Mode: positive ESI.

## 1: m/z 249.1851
VERY STRONG (> 70 %): 249.185 [precursor]	231.175 [C16H23O+ (loss of H2O)]
STRONG (30–70 %): 189.164 [C14H21+ (loss of C2H4O2)]	187.148 [C14H19+ (loss of C2H6O2)]	173.154 [C10H21O2+ (loss of C6H4)]	173.133 [C13H17+ (loss of C3H8O2)]	133.101 [C10H13+ (loss of C6H12O2)]	123.081 [C8H11O+ (loss of C8H14O)]	117.091 [C6H13O2+ (loss of C10H12)]	115.112 [C7H15O+ (loss of C9H10O)]
Which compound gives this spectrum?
Likely formula C16H24O2 ([M+H]+, ion C16H25O2+). Observed at 509 s.

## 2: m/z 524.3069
VERY STRONG (> 70 %): 99.044 [C5H7O2+]
STRONG (30–70 %): 133.086 [C6H13O3+]
MEDIUM (10–30 %): 357.191	303.181 [C15H27O6+]	89.060 [C4H9O2+]
WEAK (≤ 10 %): 231.159 [C12H23O4+]	99.080 [C6H11O+]	87.044 [C4H7O2+]	81.070 [C6H9+]
What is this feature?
Likely formula C24H42O11 ([M+NH4]+, ion C24H46NO11+). Class: Organooxygen compounds. Observed at 503 s.

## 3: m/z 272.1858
VERY STRONG (> 70 %): 195.138 [C12H19O2+ (loss of C2H7NO2)]
STRONG (30–70 %): 255.159 [C14H23O4+ (loss of NH3)]
WEAK (≤ 10 %): 193.159	167.143	151.148 [C11H19+ (loss of C3H7NO4)]	149.133 [C11H17+ (loss of C3H9NO4)]	139.075 [C8H11O2+ (loss of C6H15NO2)]	137.096	109.101 [C8H13+ (loss of C6H13NO4)]	93.070
What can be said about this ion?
The ion is C14H26NO4+. Observed at 516 s.

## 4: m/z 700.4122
VERY STRONG (> 70 %): 99.044 [C5H7O2+]
MEDIUM (10–30 %): 133.086 [C6H13O3+]	89.060 [C4H9O2+]
WEAK (≤ 10 %): 445.244	391.233	143.070 [C7H11O3+]	99.081 [C6H11O+]	87.044	81.070
Identity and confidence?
Likely formula C32H58O15 ([M+NH4]+, ion C32H62NO15+). Observed at 509 s.

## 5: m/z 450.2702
VERY STRONG (> 70 %): 215.128 [C11H19O4+]	161.081 [C7H13O4+]
STRONG (30–70 %): 201.112 [C10H17O4+]	143.070 [C7H11O3+]	129.055 [C6H9O3+]	111.044 [C6H7O2+]
MEDIUM (10–30 %): 183.102 [C10H15O3+]	147.065 [C6H11O4+]	115.075 [C6H11O2+]	101.060 [C5H9O2+]
What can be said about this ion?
Likely formula C21H36O9 ([M+NH4]+, ion C21H40NO9+). Observed at 530 s.

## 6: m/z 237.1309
VERY STRONG (> 70 %): 237.131 [precursor]
STRONG (30–70 %): 177.073 [C11H13S+ (loss of C3H8O)]
MEDIUM (10–30 %): 191.089 [C12H15S+ (loss of C2H6O)]	163.058 [C10H11S+ (loss of C4H10O)]	149.042 [C9H9S+ (loss of C5H12O)]
WEAK (≤ 10 %): 219.138	190.081 [C12H14S+•]	186.140 [C14H18+•]	177.127 [C12H17O+ (loss of C2H4S)]	111.044
What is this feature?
The ion is C14H21OS+. Observed at 527 s.

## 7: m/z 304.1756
VERY STRONG (> 70 %): 113.060 [C6H9O2+ (loss of C8H17NO4)]
MEDIUM (10–30 %): 227.128 [C12H19O4+ (loss of C2H7NO2)]	167.107 [C10H15O2+ (loss of C4H11NO4)]	163.075 [C10H11O2+ (loss of C4H15NO4)]	107.086 [C8H11+ (loss of C6H15NO6)]
WEAK (≤ 10 %): 255.123 [C13H19O5+ (loss of CH7NO)]	195.102 [C11H15O3+ (loss of C3H11NO3)]	135.080 [C9H11O+ (loss of C5H15NO5)]
What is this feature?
The ion is C14H26NO6+. Observed at 526 s.

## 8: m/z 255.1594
VERY STRONG (> 70 %): 195.138 [C12H19O2+ (loss of C2H4O2)]
MEDIUM (10–30 %): 255.160 [precursor]	151.148 [C11H19+ (loss of C3H4O4)]	149.133 [C11H17+ (loss of C3H6O4)]	139.075 [C8H11O2+ (loss of C6H12O2)]	109.101 [C8H13+ (loss of C6H10O4)]
WEAK (≤ 10 %): 167.143 [C11H19O+ (loss of C3H4O3)]	137.096 [C9H13O+ (loss of C5H10O3)]	95.086 [C7H11+ (loss of C7H12O4)]	93.070 [C7H9+ (loss of C7H14O4)]
Identity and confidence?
The ion is C14H23O4+. Observed at 514 s.

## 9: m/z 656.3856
VERY STRONG (> 70 %): 99.044 [C5H7O2+]
MEDIUM (10–30 %): 133.086 [C6H13O3+]	89.060 [C4H9O2+]
WEAK (≤ 10 %): 401.217	391.234	177.112	143.070 [C7H11O3+]	99.081 [C6H11O+]	87.044	81.070 [C6H9+]
Identity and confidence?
Likely formula C30H54O14 ([M+NH4]+, ion C30H58NO14+). Class: Carboxylic acids and derivatives. Observed at 511 s.

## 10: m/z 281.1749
VERY STRONG (> 70 %): 263.164 [C16H23O3+ (loss of H2O)]
STRONG (30–70 %): 281.175 [precursor]	223.133 [C13H19O3+ (loss of C3H6O)]	221.154 [C14H21O2+ (loss of C2H4O2)]
MEDIUM (10–30 %): 191.107 [C12H15O2+ (loss of C4H10O2)]	163.112 [C11H15O+ (loss of C5H10O3)]	113.060 [C6H9O2+ (loss of C10H16O2)]	109.101 [C8H13+ (loss of C8H12O4)]	99.044 [C5H7O2+ (loss of C11H18O2)]	93.070 [C7H9+ (loss of C9H16O4)]
Identity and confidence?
The ion is C16H25O4+. Observed at 525 s.

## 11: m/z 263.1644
VERY STRONG (> 70 %): 263.165 [precursor]
STRONG (30–70 %): 221.154 [C14H21O2+ (loss of C2H2O)]	191.107 [C12H15O2+ (loss of C4H8O)]	163.112 [C11H15O+ (loss of C5H8O2)]	99.044 [C5H7O2+ (loss of C11H16O)]
MEDIUM (10–30 %): 245.154 [C16H21O2+ (loss of H2O)]	207.102 [C12H15O3+ (loss of C4H8)]	205.123 [C13H17O2+ (loss of C3H6O)]	165.128 [C11H17O+ (loss of C5H6O2)]	153.091 [C9H13O2+ (loss of C7H10O)]
Identity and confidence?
The ion is C16H23O3+. Observed at 512 s.

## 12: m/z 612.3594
VERY STRONG (> 70 %): 99.044 [C5H7O2+]
MEDIUM (10–30 %): 357.191	133.086 [C6H13O3+]	89.060 [C4H9O2+]
WEAK (≤ 10 %): 391.233 [C19H35O8+]	177.112	99.081 [C6H11O+]	87.044 [C4H7O2+]	81.070 [C6H9+]
Best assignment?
Likely formula C28H50O13 ([M+NH4]+, ion C28H54NO13+). Class: Carboxylic acids and derivatives. Observed at 511 s.

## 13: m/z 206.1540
VERY STRONG (> 70 %): 206.155 [precursor]
MEDIUM (10–30 %): 133.065 [C9H9O+ (loss of C4H11N)]	105.070 [C8H9+ (loss of C5H11NO)]	100.076 [C5H10NO+ (loss of C8H10)]
WEAK (≤ 10 %): 170.154	148.022	133.029	114.091 [C6H12NO+ (loss of C7H8)]	97.101 [C7H13+ (loss of C6H7NO)]
What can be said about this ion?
Likely formula C13H19NO ([M+H]+, ion C13H20NO+). Observed at 507 s.

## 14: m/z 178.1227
VERY STRONG (> 70 %): 178.123 [precursor]	122.060 [C7H8NO+ (loss of C4H8)]
STRONG (30–70 %): 94.065 [C6H8N+ (loss of C5H8O)]
WEAK (≤ 10 %): 150.128 [C10H16N+ (loss of CO)]
Identity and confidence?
Likely formula C11H15NO ([M+H]+, ion C11H16NO+). Class: Benzene and substituted derivatives. Observed at 519 s.

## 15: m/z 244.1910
VERY STRONG (> 70 %): 212.165 [C12H22NO2+ (loss of CH4O)]
STRONG (30–70 %): 149.133 [C11H17+ (loss of C2H9NO3)]
MEDIUM (10–30 %): 167.143 [C11H19O+ (loss of C2H7NO2)]	166.159 [C11H20N+ (loss of C2H6O3)]	83.086 [C6H11+ (loss of C7H15NO3)]
WEAK (≤ 10 %): 194.154 [C12H20NO+ (loss of CH6O2)]	121.101 [C9H13+ (loss of C4H13NO3)]	107.086 [C8H11+ (loss of C5H15NO3)]	93.070 [C7H9+ (loss of C6H17NO3)]	81.070 [C6H9+ (loss of C7H17NO3)]
Which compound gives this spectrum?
Likely formula C13H25NO3 ([M+H]+, ion C13H26NO3+). Observed at 503 s.

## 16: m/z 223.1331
VERY STRONG (> 70 %): 205.122 [C13H17O2+ (loss of H2O)]	99.044 [C5H7O2+ (loss of C8H12O)]
MEDIUM (10–30 %): 223.133 [precursor]	205.158	187.112 [C13H15O+ (loss of 2 H2O)]	163.112 [C11H15O+ (loss of C2H4O2)]	145.101 [C11H13+ (loss of C2H6O3)]	125.096 [C8H13O+ (loss of C5H6O2)]	123.080 [C8H11O+ (loss of C5H8O2)]	107.086 [C8H11+ (loss of C5H8O3)]
Annotation?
The ion is C13H19O3+. Observed at 523 s.

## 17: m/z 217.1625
VERY STRONG (> 70 %): 217.162 [precursor]
STRONG (30–70 %): 91.021 [C3H7OS+ (loss of C9H18)]
MEDIUM (10–30 %): 199.112	157.101	111.117 [C8H15+ (loss of C4H10OS)]	97.101 [C7H13+ (loss of C5H12OS)]	83.086 [C6H11+ (loss of C6H14OS)]	77.006 [C2H5OS+ (loss of C10H20)]
WEAK (≤ 10 %): 175.112	105.037 [C4H9OS+ (loss of C8H16)]
What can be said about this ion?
Likely formula C12H24OS ([M+H]+, ion C12H25OS+). Observed at 521 s.

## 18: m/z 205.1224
VERY STRONG (> 70 %): 205.123 [precursor]	187.112 [C13H15O+ (loss of H2O)]
STRONG (30–70 %): 147.081 [C10H11O+ (loss of C3H6O)]	137.116	135.064
MEDIUM (10–30 %): 145.101 [C11H13+ (loss of C2H4O2)]	136.112	134.060	115.054 [C9H7+ (loss of C4H10O2)]	87.044 [C4H7O2+ (loss of C9H10)]
What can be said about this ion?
The ion is C13H17O2+. Observed at 524 s.

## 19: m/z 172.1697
VERY STRONG (> 70 %): 172.170 [precursor]
MEDIUM (10–30 %): 130.159 [C8H20N+ (loss of C2H2O)]	116.107 [C6H14NO+ (loss of C4H8)]
WEAK (≤ 10 %): 155.107	128.071	109.101 [C8H13+ (loss of C2H9NO)]	95.086	84.081 [C5H10N+ (loss of C5H12O)]
What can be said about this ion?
Likely formula C10H21NO ([M+H]+, ion C10H22NO+). Observed at 513 s.
Possible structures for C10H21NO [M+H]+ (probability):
  N,N-Dibutylacetamide, CCCCN(CCCC)C(C)=O: 14%
  none of these: 86%

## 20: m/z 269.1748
VERY STRONG (> 70 %): 111.044 [C6H7O2+ (loss of C9H18O2)]
MEDIUM (10–30 %): 269.175 [precursor]	219.138 [C14H19O2+ (loss of CH6O2)]	159.117 [C12H15+ (loss of C3H10O4)]	126.091	121.101 [C9H13+ (loss of C6H12O4)]	119.086 [C9H11+ (loss of C6H14O4)]	83.049 [C5H7O+ (loss of C10H18O3)]
WEAK (≤ 10 %): 207.138 [C13H19O2+ (loss of C2H6O2)]	109.101 [C8H13+ (loss of C7H12O4)]
Annotation?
Likely formula C15H24O4 ([M+H]+, ion C15H25O4+). Observed at 527 s.

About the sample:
Source given for the study: environmental samples
Mass spectrometer: Q Exactive
Study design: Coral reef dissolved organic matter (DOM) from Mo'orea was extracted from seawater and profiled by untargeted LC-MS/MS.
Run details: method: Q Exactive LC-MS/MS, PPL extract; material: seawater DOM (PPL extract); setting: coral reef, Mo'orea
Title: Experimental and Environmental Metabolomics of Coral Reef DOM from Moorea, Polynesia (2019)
